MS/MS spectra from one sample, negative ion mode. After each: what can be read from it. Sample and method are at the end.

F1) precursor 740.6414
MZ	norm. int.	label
694.6362	100	C43H84NO5- (CH2O2 lost)
349.3480	14	C24H45O-
395.3529	8	C25H47O3-
267.2331	4	C17H31O2-
255.2332	4	C16H31O2-
Best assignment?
Tentative: Cer 43:1;O4 (C43H85NO5, [M+HCOO]-).

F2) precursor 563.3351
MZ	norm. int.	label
563.3355	100	precursor
255.2332	72	C16H31O2-
152.9959	37	C3H6O5P-
391.2258	29	C19H36O6P- (C9H16O3 lost)
171.1027	27	C9H15O3-
78.9589	24	O3P-
409.2362	15	C19H38O7P- (C9H14O2 lost)
307.0953	10	C12H20O7P-
Identity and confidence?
Ion formula C28H52O9P-; adduct and structure open. (p = 1.00).

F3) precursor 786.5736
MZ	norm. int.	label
740.5688	100	C42H78NO9- (CH2O2 lost)
71.0136	39	C3H3O2-
89.0243	33	C3H5O3-
560.5046	31	C36H66NO3-
59.0135	28	C2H3O2-
101.0244	18	C4H5O3-
Which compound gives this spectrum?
Ion formula C43H80NO11-; adduct and structure open. (p = 0.98).

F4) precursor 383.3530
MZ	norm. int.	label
383.3534	100	precursor
337.3478	27	C23H45O- (CH2O2 lost)
335.3326	1
365.3419	1
What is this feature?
Ion formula C24H47O3-; adduct and structure open. (p = 1.00).

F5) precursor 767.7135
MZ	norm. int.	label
383.3532	100	C24H47O3-
337.3477	17	C23H45O-
279.2330	4	C18H31O2-
Which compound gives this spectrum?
Ion formula C48H95O6-; adduct and structure open. (p = 0.99).

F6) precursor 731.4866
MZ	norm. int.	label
279.2331	100	C18H31O2-
78.9591	87	O3P-
731.4874	77	precursor
255.2331	76	C16H31O2-
713.4777	50	C39H70O9P- (H2O lost)
Which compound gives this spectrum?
Likely formula C39H73O10P ([M-H]-, ion C39H72O10P-). Likely class: Glycerophospholipids. (p = 0.98).

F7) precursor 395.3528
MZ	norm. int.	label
395.3530	100	precursor
349.3476	26	C24H45O- (CH2O2 lost)
347.3317	1
377.3431	1
Which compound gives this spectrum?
Ion formula C25H47O3-; adduct and structure open. (p = 1.00).

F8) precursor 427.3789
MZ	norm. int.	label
427.3796	100	precursor
72.9929	14	C2HO3-
75.0085	2	C2H3O3-
Identity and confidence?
Likely formula C26H52O4 ([M-H]-, ion C26H51O4-). (p = 0.98).
Chance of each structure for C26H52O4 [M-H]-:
- 2,3-dihydroxyhexacosanoic acid, CCCCCCCCCCCCCCCCCCCCCCCC(O)C(O)C(=O)O (0.35)
- 2-(2-hydroxytetracosoxy)acetic acid, CCCCCCCCCCCCCCCCCCCCCCC(O)COCC(=O)O (0.09)
- 2,2-didodecoxyethene-1,1-diol, CCCCCCCCCCCCOC(OCCCCCCCCCCCC)=C(O)O (0.04)
- 2-(1-octoxyhexadecoxy)acetic acid, CCCCCCCCCCCCCCCC(OCCCCCCCC)OCC(=O)O (0.04)
- other (0.48)

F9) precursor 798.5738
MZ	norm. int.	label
752.5687	100	C43H78NO9- (CH2O2 lost)
71.0136	47	C3H3O2-
89.0243	42	C3H5O3-
59.0134	35	C2H3O2-
572.5058	29	C37H66NO3-
119.0351	27	C4H7O4-
101.0244	26	C4H5O3-
What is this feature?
Ion formula C44H80NO11-; adduct and structure open. (p = 1.00).

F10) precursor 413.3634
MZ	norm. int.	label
413.3638	100	precursor
72.9929	27	C2HO3-
75.0085	2	C2H3O3-
337.3479	2	C23H45O- (C2H4O3 lost)
What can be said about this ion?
Likely formula C25H50O4 ([M-H]-, ion C25H49O4-). (p = 0.98).
Chance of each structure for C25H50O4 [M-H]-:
- CCCCCCCCCCCCCCCCCCCCCCC(O)C(O)C(=O)O (in silico) (0.15)
- CC(C)CCCC(C)CCCC(C)CCCC(C)CCCCC(O)C(O)C(=O)O (in silico) (0.03)
- other (0.82)

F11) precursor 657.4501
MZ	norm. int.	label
657.4522	100	precursor
241.2175	71	C15H29O2-
377.2099	36	C18H34O6P-
152.9959	36	C3H6O5P-
279.2330	26	C18H31O2-
78.9589	24	O3P-
Identity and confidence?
phosphatidic acid; PA 15:0_18:2; C36H67O8P; [M-H]-.

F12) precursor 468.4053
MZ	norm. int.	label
74.0246	100	C2H4NO2-
468.4060	90	precursor
424.3801	70	C26H50NO3- (C2H4O lost)
406.3658	16
378.3739	13	C25H48NO- (C3H6O3 lost)
Identity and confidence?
Likely formula C28H55NO4 ([M-H]-, ion C28H54NO4-). (p = 0.99).
Chance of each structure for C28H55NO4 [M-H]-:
- Thr-C24:0, CCCCCCCCCCCCCCCCCCCCCCCC(=O)NC(C(=O)O)C(C)O (in silico) (0.16)
- other (0.84)

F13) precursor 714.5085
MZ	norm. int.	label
279.2333	100	C18H31O2-
714.5123	76	precursor
255.2334	34	C16H31O2-
78.9589	5	O3P-
Annotation?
Likely formula C39H74NO8P ([M-H]-, ion C39H73NO8P-). (p = 0.98).

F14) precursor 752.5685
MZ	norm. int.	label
752.5699	100	precursor
89.0244	27	C3H5O3-
101.0244	17	C4H5O3-
71.0137	17	C3H3O2-
59.0136	17	C2H3O2-
119.0349	15	C4H7O4-
572.5056	14	C37H66NO3- (C6H12O6 lost)
322.2754	11	C20H36NO2-
113.0244	9	C5H5O3-
590.5165	6	C37H68NO4- (C6H10O5 lost)
179.0560	6	C6H11O6-
251.2383	4	C17H31O-
143.0348	3	C6H7O4-
161.0454	2	C6H9O5-
Which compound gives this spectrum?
Ion formula C43H78NO9-; adduct and structure open. (p = 1.00) Co-elutes with F9, which gives this ion as a fragment: possibly formed in the source.
